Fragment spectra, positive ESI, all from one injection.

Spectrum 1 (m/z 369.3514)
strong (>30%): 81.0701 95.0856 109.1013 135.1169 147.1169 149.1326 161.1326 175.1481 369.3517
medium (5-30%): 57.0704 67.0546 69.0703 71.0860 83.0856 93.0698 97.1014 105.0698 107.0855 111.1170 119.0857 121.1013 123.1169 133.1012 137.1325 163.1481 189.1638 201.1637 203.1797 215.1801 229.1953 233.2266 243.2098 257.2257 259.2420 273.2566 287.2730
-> The ion is C27H45+. Likely class: Steroids and steroid derivatives. Estimated probability 1.00. Retention 0.1 min.
Peak assignments: 57.0704 C4H9+; 67.0546 C5H7+; 69.0703 C5H9+; 71.0860 C5H11+; 81.0701 C6H9+; 83.0856 C6H11+; 93.0698 C7H9+; 95.0856 C7H11+; 97.1014 C7H13+; 105.0698 C8H9+; 107.0855 C8H11+; 109.1013 C8H13+; 111.1170 C8H15+; 119.0857 C9H11+; 123.1169 C9H15+; 133.1012 C10H13+; 135.1169 C10H15+; 137.1325 C10H17+; 147.1169 C11H15+; 149.1326 C11H17+; 161.1326 C12H17+; 163.1481 C12H19+; 175.1481 C13H19+; 189.1638 C14H21+; 201.1637 C15H21+; 203.1797 C15H23+; 215.1801 C16H23+; 229.1953 C17H25+; 233.2266 C17H29+; 243.2098 C18H27+; 257.2257 C19H29+; 259.2420 C19H31+; 273.2566 C20H33+; 287.2730 C21H35+; 369.3517 C27H45+ (precursor)

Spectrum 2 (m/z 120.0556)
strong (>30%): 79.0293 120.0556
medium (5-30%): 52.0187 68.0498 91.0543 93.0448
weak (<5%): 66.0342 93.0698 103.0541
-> The ion is C6H6N3+. Estimated probability 1.00. Retention 0.1 min.
Peak assignments: 52.0187 C3H2N+; 66.0342 C4H4N+; 79.0293 C4H3N2+; 93.0448 C5H5N2+; 120.0556 C6H6N3+ (precursor)

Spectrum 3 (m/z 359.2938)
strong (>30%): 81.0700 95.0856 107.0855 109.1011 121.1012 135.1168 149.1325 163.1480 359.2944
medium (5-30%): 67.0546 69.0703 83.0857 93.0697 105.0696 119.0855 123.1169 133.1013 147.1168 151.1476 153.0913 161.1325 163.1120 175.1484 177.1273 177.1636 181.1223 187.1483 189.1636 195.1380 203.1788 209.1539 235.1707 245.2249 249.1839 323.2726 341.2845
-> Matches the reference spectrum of Lithocholic acid. Formula C24H40O3, ion [M+H-H2O]+, structure CC(CCC(=O)O)C1CCC2C3CCC4CC(O)CCC4(C)C3CCC12C. Retention 0.1 min.
Peak assignments: 67.0546 C5H7+; 69.0703 C5H9+; 81.0700 C6H9+; 83.0857 C6H11+; 93.0697 C7H9+; 95.0856 C7H11+; 105.0696 C8H9+; 107.0855 C8H11+; 109.1011 C8H13+; 119.0855 C9H11+; 123.1169 C9H15+; 133.1013 C10H13+; 135.1168 C10H15+; 147.1168 C11H15+; 149.1325 C11H17+; 151.1476 C11H19+; 153.0913 C9H13O2+; 161.1325 C12H17+; 163.1120 C11H15O+; 163.1480 C12H19+; 175.1484 C13H19+; 177.1273 C12H17O+; 177.1636 C13H21+; 181.1223 C11H17O2+; 189.1636 C14H21+; 195.1380 C12H19O2+; 203.1788 C15H23+; 209.1539 C13H21O2+; 235.1707 C15H23O2+; 249.1839 C16H25O2+; 341.2845 C24H37O+; 359.2944 C24H39O2+ (precursor)

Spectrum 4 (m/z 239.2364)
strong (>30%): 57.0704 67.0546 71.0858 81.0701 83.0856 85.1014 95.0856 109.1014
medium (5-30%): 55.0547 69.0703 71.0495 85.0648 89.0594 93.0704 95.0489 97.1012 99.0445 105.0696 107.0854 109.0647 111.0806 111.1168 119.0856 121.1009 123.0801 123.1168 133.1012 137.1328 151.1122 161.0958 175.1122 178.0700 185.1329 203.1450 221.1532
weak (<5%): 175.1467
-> The ion is C16H31O+. Estimated probability 1.00. Retention 0.1 min.
Peak assignments: 55.0547 C4H7+; 57.0704 C4H9+; 67.0546 C5H7+; 69.0703 C5H9+; 71.0495 C4H7O+; 71.0858 C5H11+; 81.0701 C6H9+; 83.0856 C6H11+; 85.0648 C5H9O+; 85.1014 C6H13+; 93.0704 C7H9+; 95.0856 C7H11+; 97.1012 C7H13+; 107.0854 C8H11+; 109.1014 C8H13+; 111.0806 C7H11O+; 111.1168 C8H15+; 123.1168 C9H15+; 137.1328 C10H17+

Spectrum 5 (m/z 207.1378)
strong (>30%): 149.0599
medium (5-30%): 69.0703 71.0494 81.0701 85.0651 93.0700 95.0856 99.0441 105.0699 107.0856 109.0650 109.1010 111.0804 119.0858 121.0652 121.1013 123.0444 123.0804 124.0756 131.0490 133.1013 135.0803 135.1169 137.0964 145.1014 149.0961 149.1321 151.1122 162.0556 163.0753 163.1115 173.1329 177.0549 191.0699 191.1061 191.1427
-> The ion is C13H19O2+. Estimated probability 1.00. Retention 0.1 min.
Peak assignments: 69.0703 C5H9+; 71.0494 C4H7O+; 81.0701 C6H9+; 85.0651 C5H9O+; 93.0700 C7H9+; 95.0856 C7H11+; 99.0441 C5H7O2+; 105.0699 C8H9+; 107.0856 C8H11+; 109.0650 C7H9O+; 109.1010 C8H13+; 111.0804 C7H11O+; 119.0858 C9H11+; 121.0652 C8H9O+; 123.0444 C7H7O2+; 123.0804 C8H11O+; 133.1013 C10H13+; 135.0803 C9H11O+; 135.1169 C10H15+; 137.0964 C9H13O+; 145.1014 C11H13+; 149.0599 C9H9O2+; 149.0961 C10H13O+; 149.1321 C11H17+; 151.1122 C10H15O+; 163.0753 C10H11O2+; 163.1115 C11H15O+; 191.1061 C12H15O2+

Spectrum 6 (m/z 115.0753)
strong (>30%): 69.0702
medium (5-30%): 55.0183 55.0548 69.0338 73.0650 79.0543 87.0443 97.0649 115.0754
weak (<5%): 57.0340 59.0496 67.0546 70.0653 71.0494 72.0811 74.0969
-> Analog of Mevalolactone (CC1(O)CCOC(=O)C1); mass difference -15.9949, -O. So [M+H]+ of C6H10O2. Probably one oxygen fewer (a deoxy form); the site is not known. Retention 0.1 min.
Peak assignments: 55.0548 C4H7+; 59.0496 C3H7O+; 67.0546 C5H7+; 69.0338 C4H5O+; 69.0702 C5H9+; 71.0494 C4H7O+; 73.0650 C4H9O+; 79.0543 C6H7+; 87.0443 C4H7O2+; 97.0649 C6H9O+; 115.0754 C6H11O2+ (precursor)

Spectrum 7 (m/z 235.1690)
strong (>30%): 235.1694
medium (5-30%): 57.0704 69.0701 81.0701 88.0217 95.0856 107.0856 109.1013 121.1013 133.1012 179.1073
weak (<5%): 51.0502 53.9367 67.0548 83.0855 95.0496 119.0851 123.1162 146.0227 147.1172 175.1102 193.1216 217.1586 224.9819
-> The ion is C15H23O2+. Estimated probability 1.00. Retention 0.1 min.
Peak assignments: 57.0704 C4H9+; 67.0548 C5H7+; 69.0701 C5H9+; 81.0701 C6H9+; 83.0855 C6H11+; 95.0496 C6H7O+; 95.0856 C7H11+; 107.0856 C8H11+; 109.1013 C8H13+; 119.0851 C9H11+; 123.1162 C9H15+; 133.1012 C10H13+; 147.1172 C11H15+; 179.1073 C11H15O2+; 193.1216 C12H17O2+; 217.1586 C15H21O+; 235.1694 C15H23O2+ (precursor)

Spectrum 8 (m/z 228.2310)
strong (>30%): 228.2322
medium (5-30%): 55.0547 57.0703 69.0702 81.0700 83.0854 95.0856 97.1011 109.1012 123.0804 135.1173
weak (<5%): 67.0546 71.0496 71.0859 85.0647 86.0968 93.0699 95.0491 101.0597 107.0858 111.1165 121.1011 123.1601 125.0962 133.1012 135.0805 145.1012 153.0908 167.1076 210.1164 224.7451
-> The ion is C14H30NO+. Estimated probability 0.95. Retention 0.1 min.
Peak assignments: 55.0547 C4H7+; 57.0703 C4H9+; 67.0546 C5H7+; 69.0702 C5H9+; 71.0496 C4H7O+; 71.0859 C5H11+; 81.0700 C6H9+; 83.0854 C6H11+; 85.0647 C5H9O+; 86.0968 C5H12N+; 93.0699 C7H9+; 95.0856 C7H11+; 97.1011 C7H13+; 107.0858 C8H11+; 109.1012 C8H13+; 111.1165 C8H15+; 125.0962 C8H13O+; 228.2322 C14H30NO+ (precursor)

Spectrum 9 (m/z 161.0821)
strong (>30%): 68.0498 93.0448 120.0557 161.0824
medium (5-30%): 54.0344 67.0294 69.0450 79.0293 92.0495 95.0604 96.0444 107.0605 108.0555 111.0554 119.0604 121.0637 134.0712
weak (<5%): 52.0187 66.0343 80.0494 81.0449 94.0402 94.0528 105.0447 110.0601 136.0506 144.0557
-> The ion is C8H9N4+. Estimated probability 1.00. Retention 0.2 min.
Peak assignments: 54.0344 C3H4N+; 66.0343 C4H4N+; 67.0294 C3H3N2+; 68.0498 C4H6N+; 69.0450 C3H5N2+; 79.0293 C4H3N2+; 92.0495 C6H6N+; 93.0448 C5H5N2+; 95.0604 C5H7N2+; 107.0605 C6H7N2+; 108.0555 C5H6N3+; 119.0604 C7H7N2+; 120.0557 C6H6N3+; 121.0637 C6H7N3+•; 134.0712 C7H8N3+; 161.0824 C8H9N4+ (precursor)

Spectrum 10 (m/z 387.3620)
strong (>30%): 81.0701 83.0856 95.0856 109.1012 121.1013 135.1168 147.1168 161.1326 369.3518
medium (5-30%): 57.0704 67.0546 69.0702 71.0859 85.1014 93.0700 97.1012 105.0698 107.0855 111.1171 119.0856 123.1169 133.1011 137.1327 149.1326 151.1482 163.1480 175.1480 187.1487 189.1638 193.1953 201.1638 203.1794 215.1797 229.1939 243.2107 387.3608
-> C27H47O+; most likely C27H46O as [M+H]+. No structure assigned. Estimated probability 0.96. Retention 0.2 min.
Peak assignments: 57.0704 C4H9+; 67.0546 C5H7+; 69.0702 C5H9+; 71.0859 C5H11+; 81.0701 C6H9+; 83.0856 C6H11+; 85.1014 C6H13+; 93.0700 C7H9+; 95.0856 C7H11+; 97.1012 C7H13+; 105.0698 C8H9+; 107.0855 C8H11+; 109.1012 C8H13+; 111.1171 C8H15+; 119.0856 C9H11+; 123.1169 C9H15+; 133.1011 C10H13+; 135.1168 C10H15+; 137.1327 C10H17+; 147.1168 C11H15+; 149.1326 C11H17+; 151.1482 C11H19+; 161.1326 C12H17+; 163.1480 C12H19+; 175.1480 C13H19+; 187.1487 C14H19+; 189.1638 C14H21+; 193.1953 C14H25+; 201.1638 C15H21+; 203.1794 C15H23+; 215.1797 C16H23+; 229.1939 C17H25+; 243.2107 C18H27+; 369.3518 C27H45+; 387.3608 C27H47O+ (precursor)
Candidates for C27H46O [M+H]+, with the chance of each: Cholestan-3-One, CC(C)CCCC(C)C1CCC2C3CCC4CC(=O)CCC4(C)C3CCC12C (0.17); CC(C)CCCC(C)C1CCC2C3CCC4CC(O)CCC45CC35CCC12C (0.05); none of these (0.78)

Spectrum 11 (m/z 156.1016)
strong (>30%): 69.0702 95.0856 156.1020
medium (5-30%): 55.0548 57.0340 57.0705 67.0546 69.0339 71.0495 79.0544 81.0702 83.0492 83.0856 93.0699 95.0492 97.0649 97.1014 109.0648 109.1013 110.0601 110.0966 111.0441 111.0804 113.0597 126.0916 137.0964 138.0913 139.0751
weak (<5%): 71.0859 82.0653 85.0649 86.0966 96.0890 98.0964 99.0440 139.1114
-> The ion is C8H14NO2+. Estimated probability 0.99. Retention 0.2 min.
Peak assignments: 55.0548 C4H7+; 57.0340 C3H5O+; 57.0705 C4H9+; 67.0546 C5H7+; 69.0339 C4H5O+; 69.0702 C5H9+; 71.0495 C4H7O+; 71.0859 C5H11+; 79.0544 C6H7+; 81.0702 C6H9+; 82.0653 C5H8N+; 83.0492 C5H7O+; 83.0856 C6H11+; 85.0649 C5H9O+; 86.0966 C5H12N+; 93.0699 C7H9+; 95.0492 C6H7O+; 95.0856 C7H11+; 97.0649 C6H9O+; 97.1014 C7H13+; 98.0964 C6H12N+; 99.0440 C5H7O2+; 109.0648 C7H9O+; 110.0601 C6H8NO+; 110.0966 C7H12N+; 111.0441 C6H7O2+; 111.0804 C7H11O+; 113.0597 C6H9O2+; 126.0916 C7H12NO+; 138.0913 C8H12NO+; 139.0751 C8H11O2+; 156.1020 C8H14NO2+ (precursor)

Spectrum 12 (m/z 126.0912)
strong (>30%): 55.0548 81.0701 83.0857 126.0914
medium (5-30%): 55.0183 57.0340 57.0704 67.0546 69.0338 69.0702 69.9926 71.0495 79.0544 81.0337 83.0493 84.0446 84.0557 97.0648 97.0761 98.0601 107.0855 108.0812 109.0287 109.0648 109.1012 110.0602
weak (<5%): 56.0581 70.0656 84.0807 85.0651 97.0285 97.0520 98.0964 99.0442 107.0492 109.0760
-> The ion is C7H12NO+. Estimated probability 1.00. Retention 0.3 min.
Peak assignments: 55.0183 C3H3O+; 55.0548 C4H7+; 57.0340 C3H5O+; 57.0704 C4H9+; 67.0546 C5H7+; 69.0338 C4H5O+; 69.0702 C5H9+; 70.0656 C4H8N+; 71.0495 C4H7O+; 79.0544 C6H7+; 81.0337 C5H5O+; 81.0701 C6H9+; 83.0493 C5H7O+; 83.0857 C6H11+; 84.0446 C4H6NO+; 85.0651 C5H9O+; 97.0648 C6H9O+; 98.0601 C5H8NO+; 98.0964 C6H12N+; 108.0812 C7H10N+; 109.0648 C7H9O+; 110.0602 C6H8NO+; 126.0914 C7H12NO+ (precursor)

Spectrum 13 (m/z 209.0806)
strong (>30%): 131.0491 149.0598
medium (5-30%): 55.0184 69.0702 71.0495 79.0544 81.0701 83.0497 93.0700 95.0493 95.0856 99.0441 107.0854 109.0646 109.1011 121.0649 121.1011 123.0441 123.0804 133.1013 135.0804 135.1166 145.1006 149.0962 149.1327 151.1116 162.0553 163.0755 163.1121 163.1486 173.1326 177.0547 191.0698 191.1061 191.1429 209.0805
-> The ion is C11H13O4+. Estimated probability 1.00. Retention 0.3 min.
Peak assignments: 55.0184 C3H3O+; 69.0702 C5H9+; 71.0495 C4H7O+; 79.0544 C6H7+; 81.0701 C6H9+; 83.0497 C5H7O+; 93.0700 C7H9+; 95.0493 C6H7O+; 95.0856 C7H11+; 99.0441 C5H7O2+; 107.0854 C8H11+; 109.0646 C7H9O+; 109.1011 C8H13+; 121.0649 C8H9O+; 123.0441 C7H7O2+; 123.0804 C8H11O+; 131.0491 C9H7O+; 135.0804 C9H11O+; 149.0598 C9H9O2+; 163.0755 C10H11O2+; 177.0547 C10H9O3+; 191.0698 C11H11O3+; 209.0805 C11H13O4+ (precursor)

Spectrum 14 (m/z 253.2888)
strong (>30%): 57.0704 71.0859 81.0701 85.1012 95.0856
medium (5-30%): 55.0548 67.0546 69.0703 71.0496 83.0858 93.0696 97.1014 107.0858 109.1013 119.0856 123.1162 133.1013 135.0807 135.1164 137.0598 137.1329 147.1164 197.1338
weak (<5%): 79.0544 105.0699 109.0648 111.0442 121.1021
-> The ion is C18H37+. Estimated probability 1.00. Retention 0.3 min.
Peak assignments: 55.0548 C4H7+; 57.0704 C4H9+; 69.0703 C5H9+; 71.0859 C5H11+; 83.0858 C6H11+; 85.1012 C6H13+; 97.1014 C7H13+

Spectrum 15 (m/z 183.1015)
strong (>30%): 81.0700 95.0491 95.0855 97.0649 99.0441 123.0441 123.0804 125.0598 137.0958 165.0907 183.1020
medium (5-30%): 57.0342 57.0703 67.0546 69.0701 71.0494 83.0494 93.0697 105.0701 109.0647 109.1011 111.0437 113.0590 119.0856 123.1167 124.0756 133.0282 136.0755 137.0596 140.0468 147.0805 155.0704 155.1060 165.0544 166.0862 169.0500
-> The ion is C10H15O3+. Estimated probability 1.00. Retention 0.3 min.
Peak assignments: 57.0342 C3H5O+; 57.0703 C4H9+; 67.0546 C5H7+; 69.0701 C5H9+; 71.0494 C4H7O+; 81.0700 C6H9+; 83.0494 C5H7O+; 93.0697 C7H9+; 95.0491 C6H7O+; 95.0855 C7H11+; 97.0649 C6H9O+; 99.0441 C5H7O2+; 105.0701 C8H9+; 109.0647 C7H9O+; 109.1011 C8H13+; 111.0437 C6H7O2+; 113.0590 C6H9O2+; 119.0856 C9H11+; 123.0441 C7H7O2+; 123.0804 C8H11O+; 125.0598 C7H9O2+; 137.0596 C8H9O2+; 137.0958 C9H13O+; 140.0468 C7H8O3+•; 147.0805 C10H11O+; 155.0704 C8H11O3+; 155.1060 C9H15O2+; 165.0907 C10H13O2+; 183.1020 C10H15O3+ (precursor)

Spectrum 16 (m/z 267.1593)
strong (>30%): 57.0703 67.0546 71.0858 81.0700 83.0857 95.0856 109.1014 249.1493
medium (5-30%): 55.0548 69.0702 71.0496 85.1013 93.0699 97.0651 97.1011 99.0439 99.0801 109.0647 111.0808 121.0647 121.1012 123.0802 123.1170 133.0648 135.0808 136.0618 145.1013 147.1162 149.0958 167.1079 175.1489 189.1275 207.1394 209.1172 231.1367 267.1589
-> The ion is C15H23O4+. Estimated probability 0.98. Retention 0.3 min.
Peak assignments: 55.0548 C4H7+; 57.0703 C4H9+; 67.0546 C5H7+; 69.0702 C5H9+; 71.0496 C4H7O+; 71.0858 C5H11+; 81.0700 C6H9+; 83.0857 C6H11+; 85.1013 C6H13+; 93.0699 C7H9+; 95.0856 C7H11+; 97.0651 C6H9O+; 97.1011 C7H13+; 99.0439 C5H7O2+; 99.0801 C6H11O+; 109.0647 C7H9O+; 109.1014 C8H13+; 111.0808 C7H11O+; 121.0647 C8H9O+; 123.0802 C8H11O+; 123.1170 C9H15+; 133.0648 C9H9O+; 135.0808 C9H11O+; 145.1013 C11H13+; 147.1162 C11H15+; 149.0958 C10H13O+; 175.1489 C13H19+; 189.1275 C13H17O+; 207.1394 C13H19O2+; 209.1172 C12H17O3+; 231.1367 C15H19O2+; 249.1493 C15H21O3+; 267.1589 C15H23O4+ (precursor)

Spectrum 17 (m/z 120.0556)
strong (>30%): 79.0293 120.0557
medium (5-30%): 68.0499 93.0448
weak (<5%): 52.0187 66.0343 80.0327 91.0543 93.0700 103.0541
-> The ion is C6H6N3+. Estimated probability 1.00. Retention 0.4 min.
Peak assignments: 52.0187 C3H2N+; 66.0343 C4H4N+; 79.0293 C4H3N2+; 93.0448 C5H5N2+; 120.0557 C6H6N3+ (precursor)

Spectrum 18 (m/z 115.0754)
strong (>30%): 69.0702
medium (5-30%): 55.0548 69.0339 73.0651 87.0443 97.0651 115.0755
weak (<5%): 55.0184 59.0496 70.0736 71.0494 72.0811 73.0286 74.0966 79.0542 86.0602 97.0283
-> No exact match. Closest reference: Mevalolactone, CC1(O)CCOC(=O)C1 ([M+H]+ 131.0703), shifted by -15.9949 (-O). That gives C6H10O2 ([M+H]+). Suggests one oxygen fewer (a deoxy form). The link is tentative. Retention 0.5 min.
Peak assignments: 55.0548 C4H7+; 59.0496 C3H7O+; 69.0339 C4H5O+; 69.0702 C5H9+; 71.0494 C4H7O+; 73.0651 C4H9O+; 79.0542 C6H7+; 87.0443 C4H7O2+; 97.0651 C6H9O+; 115.0755 C6H11O2+ (precursor)

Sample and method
Organism: Homo sapiens
MS platform: Q Exactive
Study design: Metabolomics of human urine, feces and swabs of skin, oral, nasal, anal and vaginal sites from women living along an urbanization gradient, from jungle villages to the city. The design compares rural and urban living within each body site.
Clinical group: healthy
Material: feces
Method: C18 positive ESI, Q Exactive
Extract: ethanol-water (9:1)
Data set: Amerindians UrbanizationGradient
